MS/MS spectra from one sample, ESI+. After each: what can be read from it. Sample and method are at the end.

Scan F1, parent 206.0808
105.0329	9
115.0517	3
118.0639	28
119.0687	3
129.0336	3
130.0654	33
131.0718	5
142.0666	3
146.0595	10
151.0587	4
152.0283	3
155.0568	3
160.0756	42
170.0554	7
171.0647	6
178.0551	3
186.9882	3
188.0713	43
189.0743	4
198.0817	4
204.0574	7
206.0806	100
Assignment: Peaks explained: 188.0713 C11H10NO2+, 160.0756 C10H10NO+, 130.0654 C9H8N+, 118.0639 C8H8N+. Level 3: C11H11NO3 | [M+H]+ | Indolelactic acid or isomer | O=C(O)C(O)Cc1c[nH]c2ccccc12. Compound class: Organoheterocyclic compounds > Indoles and derivatives. RT 153 s.

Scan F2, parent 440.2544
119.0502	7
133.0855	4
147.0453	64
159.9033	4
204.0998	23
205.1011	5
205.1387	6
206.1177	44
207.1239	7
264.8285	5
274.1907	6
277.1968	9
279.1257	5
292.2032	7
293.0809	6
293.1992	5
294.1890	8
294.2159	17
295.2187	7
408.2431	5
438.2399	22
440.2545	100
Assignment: Peaks explained: 294.2159 C16H28N3O2+, 206.1177 C12H16NO2+, 147.0453 C9H7O2+. C25H34N3O4+; most likely C25H33N3O4 as [M+H]+. No structure assigned. RT 161 s.
Chance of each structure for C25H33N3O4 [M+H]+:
O=C(C=Cc1ccc(O)cc1)NCCCCNCCCNC(=O)CCc1ccc(O)cc1 (in silico): 0.20
other: 0.80

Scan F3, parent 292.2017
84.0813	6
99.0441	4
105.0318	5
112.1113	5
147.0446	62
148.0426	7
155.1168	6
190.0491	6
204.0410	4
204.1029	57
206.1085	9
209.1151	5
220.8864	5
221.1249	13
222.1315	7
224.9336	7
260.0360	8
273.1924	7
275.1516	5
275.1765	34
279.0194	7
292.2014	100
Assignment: C16H26N3O2+; most likely C16H25N3O2 as [M+H]+. No structure assigned. RT 166 s.
Chance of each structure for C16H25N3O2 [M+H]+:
NCCCCNCCCNC(=O)C=Cc1ccc(O)cc1 (in silico): 0.19
p-Coumaroyl spermidine, NCCCNCCCCNC(=O)C=Cc1ccc(O)cc1: 0.11
other: 0.70

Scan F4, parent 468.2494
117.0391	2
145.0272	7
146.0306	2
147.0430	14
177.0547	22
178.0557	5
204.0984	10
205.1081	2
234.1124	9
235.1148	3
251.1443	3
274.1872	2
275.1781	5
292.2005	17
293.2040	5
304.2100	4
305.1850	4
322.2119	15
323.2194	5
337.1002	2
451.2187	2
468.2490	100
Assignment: Fragments: 322.2119 C17H28N3O3+, 292.2005 C16H26N3O2+, 275.1781 C21H23+, 234.1124 C13H16NO3+, 204.0984 C7H14N3O4+, 177.0547 C10H9O3+. The ion is C26H34N3O5+. Class: Cinnamic acids and derivatives. RT 170 s.

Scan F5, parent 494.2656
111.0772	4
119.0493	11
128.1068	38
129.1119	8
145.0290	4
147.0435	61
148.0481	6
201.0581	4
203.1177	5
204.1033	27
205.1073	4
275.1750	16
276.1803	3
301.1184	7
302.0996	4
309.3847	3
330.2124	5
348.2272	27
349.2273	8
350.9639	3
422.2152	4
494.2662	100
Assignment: Fragment formulas: 147.0435 C9H7O2+, 128.1068 C7H14NO+. C28H36N3O5+; most likely C28H35N3O5 as [M+H]+. No structure assigned. RT 170 s.

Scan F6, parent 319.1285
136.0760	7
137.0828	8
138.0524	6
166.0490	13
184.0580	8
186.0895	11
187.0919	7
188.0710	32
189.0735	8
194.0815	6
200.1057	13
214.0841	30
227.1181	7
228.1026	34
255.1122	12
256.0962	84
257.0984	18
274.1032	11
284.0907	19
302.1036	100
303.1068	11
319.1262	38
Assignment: Fragment formulas: 302.1036 C16H16NO5+, 284.0907 C16H14NO4+, 256.0962 C15H14NO3+, 228.1026 C14H14NO2+, 188.0710 C11H10NO2+, 166.0490 C8H8NO3+. The ion is C16H19N2O5+. RT 197 s.

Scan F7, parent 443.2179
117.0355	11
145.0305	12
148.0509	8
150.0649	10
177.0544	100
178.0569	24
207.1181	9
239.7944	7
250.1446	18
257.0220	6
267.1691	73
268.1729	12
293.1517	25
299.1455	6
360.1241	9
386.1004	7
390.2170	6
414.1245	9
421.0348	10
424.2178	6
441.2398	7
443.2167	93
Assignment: Main product ions: 267.1691 C14H23N2O3+, 250.1446 C14H20NO3+, 207.1181 C16H15+, 177.0544 C10H9O3+. The ion is C24H31N2O6+. RT 197 s.

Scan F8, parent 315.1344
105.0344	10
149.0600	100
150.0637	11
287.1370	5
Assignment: Main product ions: 149.0600 C9H9O2+, 105.0344 C7H5O+. C17H19N2O4+; most likely C17H18N2O4 as [M+H]+. No structure assigned. RT 199 s.

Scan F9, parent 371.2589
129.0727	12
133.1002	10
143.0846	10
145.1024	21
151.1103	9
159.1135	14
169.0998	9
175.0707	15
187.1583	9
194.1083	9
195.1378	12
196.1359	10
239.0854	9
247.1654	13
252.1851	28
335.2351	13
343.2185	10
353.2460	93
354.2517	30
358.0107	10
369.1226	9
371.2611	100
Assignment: The ion is C24H35O3+. RT 216 s.

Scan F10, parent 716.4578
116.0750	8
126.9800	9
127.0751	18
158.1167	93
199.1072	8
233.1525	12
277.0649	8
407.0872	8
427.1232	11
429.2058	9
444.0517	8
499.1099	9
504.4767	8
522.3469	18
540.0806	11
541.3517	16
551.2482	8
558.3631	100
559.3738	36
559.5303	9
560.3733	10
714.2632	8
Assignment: Fragment formulas: 558.3631 C29H52NO9+, 158.1167 C8H16NO2+. The ion is C37H66NO12+. RT 238 s.
Chance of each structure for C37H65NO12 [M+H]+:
Anhydroerythromycin A, CCC1OC(=O)C(C)C(OC2CC(C)(OC)C(O)C(C)O2)C(C)C(OC2OC(C)CC(N(C)C)C2O)C2(C)CC(C)C3(O2)OC1(C)C(O)C3C: 0.07
Pseudoerythromycin A enol ether, CCC(O)C(C)(O)C1OC(=O)C(C)C(OC2CC(C)(OC)C(O)C(C)O2)C(C)C(OC2OC(C)CC(N(C)C)C2O)C2(C)CC(C)=C(O2)C1C: 0.03
other: 0.90

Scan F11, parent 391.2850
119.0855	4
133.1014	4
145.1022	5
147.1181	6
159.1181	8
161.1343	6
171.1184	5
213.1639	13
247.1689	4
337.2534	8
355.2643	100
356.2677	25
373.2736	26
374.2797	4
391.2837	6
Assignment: Main product ions: 373.2736 C24H37O3+, 355.2643 C24H35O2+. The ion is C24H39O4+. Class: Steroids and steroid derivatives. RT 271 s.

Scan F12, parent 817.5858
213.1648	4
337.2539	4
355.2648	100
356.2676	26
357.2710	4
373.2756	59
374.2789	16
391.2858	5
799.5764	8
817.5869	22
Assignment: The ion is C48H81O10+. Class: Steroids and steroid derivatives. RT 271 s.

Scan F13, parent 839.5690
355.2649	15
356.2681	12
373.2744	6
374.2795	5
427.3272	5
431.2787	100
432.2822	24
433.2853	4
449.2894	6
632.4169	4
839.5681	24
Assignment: The ion is C48H80NaO10+. Class: Steroids and steroid derivatives. RT 272 s.

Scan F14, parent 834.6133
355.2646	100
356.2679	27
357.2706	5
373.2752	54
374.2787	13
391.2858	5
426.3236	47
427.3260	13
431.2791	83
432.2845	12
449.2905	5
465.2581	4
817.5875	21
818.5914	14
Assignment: Main product ions: 431.2791 C26H39O5+, 426.3236 C24H44NO5+, 373.2752 C24H37O3+, 355.2646 C24H35O2+. The ion is C48H84NO10+. Class: Steroids and steroid derivatives. RT 273 s.

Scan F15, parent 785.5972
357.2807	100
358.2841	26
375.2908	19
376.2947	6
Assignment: Fragment formulas: 375.2908 C24H39O3+, 357.2807 C24H37O2+. The ion is C48H81O8+. Class: Steroids and steroid derivatives. RT 312 s.

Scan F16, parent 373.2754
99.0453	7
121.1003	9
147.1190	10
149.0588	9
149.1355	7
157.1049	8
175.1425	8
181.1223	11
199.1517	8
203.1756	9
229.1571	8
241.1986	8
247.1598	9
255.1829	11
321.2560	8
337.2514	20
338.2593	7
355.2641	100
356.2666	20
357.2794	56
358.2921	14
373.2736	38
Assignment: Peaks explained: 355.2641 C24H35O2+, 337.2514 C24H33O+, 181.1223 C11H17O2+. The ion is C24H37O3+. RT 316 s.

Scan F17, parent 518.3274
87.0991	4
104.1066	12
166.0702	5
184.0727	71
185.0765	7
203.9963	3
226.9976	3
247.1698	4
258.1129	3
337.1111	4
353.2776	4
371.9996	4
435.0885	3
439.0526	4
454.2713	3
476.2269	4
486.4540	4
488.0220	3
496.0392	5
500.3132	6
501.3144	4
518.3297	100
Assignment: Fragment formulas: 184.0727 C5H15NO4P+, 104.1066 C5H14NO+. lysophosphatidylcholine; LPC 18:3; C26H48NO7P; [M+H]+. RT 331 s.

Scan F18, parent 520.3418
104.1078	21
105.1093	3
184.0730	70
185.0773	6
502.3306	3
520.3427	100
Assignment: LPC 18:2, C26H50NO7P, [M+H]+; lysophosphatidylcholine by its class-specific fragments. RT 351 s.

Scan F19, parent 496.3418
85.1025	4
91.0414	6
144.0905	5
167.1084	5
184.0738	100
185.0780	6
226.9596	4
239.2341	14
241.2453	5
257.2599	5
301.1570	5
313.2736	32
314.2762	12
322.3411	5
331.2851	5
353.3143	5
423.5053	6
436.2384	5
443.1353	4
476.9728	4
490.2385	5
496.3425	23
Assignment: Fragments: 331.2851 C19H39O4+, 313.2736 C19H37O3+, 184.0738 C5H15NO4P+, 85.1025 C6H13+. The ion is C24H51NO7P+. Class: Glycerophospholipids. RT 360 s.

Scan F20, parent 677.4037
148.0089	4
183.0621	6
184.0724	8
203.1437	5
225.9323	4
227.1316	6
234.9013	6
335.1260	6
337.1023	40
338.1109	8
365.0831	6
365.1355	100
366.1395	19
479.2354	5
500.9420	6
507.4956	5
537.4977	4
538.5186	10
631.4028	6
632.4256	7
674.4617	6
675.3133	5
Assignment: Unassigned. RT 362 s.

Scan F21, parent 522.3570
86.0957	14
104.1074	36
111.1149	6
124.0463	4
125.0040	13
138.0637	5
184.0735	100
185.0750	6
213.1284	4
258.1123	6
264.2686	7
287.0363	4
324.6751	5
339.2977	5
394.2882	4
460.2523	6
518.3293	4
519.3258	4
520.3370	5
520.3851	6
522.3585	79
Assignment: Assigned ions: 184.0735 C5H15NO4P+, 104.1074 C5H14NO+, 86.0957 C5H12N+. Level 3: LPC 18:1 | C26H52NO7P | [M+H]+. RT 380 s.

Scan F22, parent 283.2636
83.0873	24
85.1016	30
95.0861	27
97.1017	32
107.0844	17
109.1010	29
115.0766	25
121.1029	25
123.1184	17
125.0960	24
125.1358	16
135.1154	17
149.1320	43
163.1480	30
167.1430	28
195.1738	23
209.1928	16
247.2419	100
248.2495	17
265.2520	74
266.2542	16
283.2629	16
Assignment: Main product ions: 265.2520 C18H33O+, 247.2419 C18H31+. The ion is C18H35O2+. RT 380 s.

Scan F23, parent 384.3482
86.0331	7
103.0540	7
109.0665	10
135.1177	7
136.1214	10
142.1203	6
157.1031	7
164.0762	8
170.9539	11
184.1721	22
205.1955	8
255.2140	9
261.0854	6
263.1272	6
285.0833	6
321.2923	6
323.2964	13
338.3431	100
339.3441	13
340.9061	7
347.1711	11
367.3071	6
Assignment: Fragment formulas: 338.3431 C22H44NO+, 323.2964 C21H39O2+. The ion is C23H46NO3+. RT 456 s.

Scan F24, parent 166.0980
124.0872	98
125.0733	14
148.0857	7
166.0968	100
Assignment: Fragments: 148.0857 C8H10N3+, 124.0872 C6H10N3+. C8H12N3O+; most likely C8H11N3O as [M+H]+. No structure assigned. Class: Organonitrogen compounds. RT 568 s.
Chance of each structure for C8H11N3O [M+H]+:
N-(4,6-dimethylpyrimidin-2-yl)acetamide, CC(=O)Nc1nc(C)cc(C)n1: 0.05
N-(2,5-dimethylpyrimidin-4-yl)acetamide, CC(=O)Nc1nc(C)ncc1C (in silico): 0.05
other: 0.90

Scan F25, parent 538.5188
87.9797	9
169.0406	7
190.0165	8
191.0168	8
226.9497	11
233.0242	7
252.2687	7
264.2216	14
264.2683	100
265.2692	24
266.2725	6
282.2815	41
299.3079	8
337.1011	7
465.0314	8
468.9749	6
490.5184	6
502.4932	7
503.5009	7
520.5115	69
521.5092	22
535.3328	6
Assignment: Main product ions: 520.5115 C34H66NO2+, 282.2815 C18H36NO+, 264.2683 C18H34N+, 252.2687 C17H34N+. Level 3: Cer 18:1;O2/16:0 | C34H67NO3 | [M+H]+. RT 586 s.

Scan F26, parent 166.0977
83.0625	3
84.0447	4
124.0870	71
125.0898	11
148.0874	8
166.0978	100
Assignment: Main product ions: 148.0874 C8H10N3+, 124.0870 C6H10N3+, 84.0447 C4H6NO+. C8H12N3O+; most likely C8H11N3O as [M+H]+. No structure assigned. Class: Organonitrogen compounds. RT 603 s.
Chance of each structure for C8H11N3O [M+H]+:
N-(4,6-dimethylpyrimidin-2-yl)acetamide, CC(=O)Nc1nc(C)cc(C)n1: 0.05
N-(2,5-dimethylpyrimidin-4-yl)acetamide, CC(=O)Nc1nc(C)ncc1C (in silico): 0.05
other: 0.90

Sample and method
Sample origin: Homo sapiens
Instrument: impact
Sample metadata: time: day 6; extract: ethanol-water (9:1); material: feces; clinical group: healthy; method: C18 reverse phase, ESI positive, Maxis Impact HD
Project: Malawi Legume Study
Keywords: Stool, metabolomics
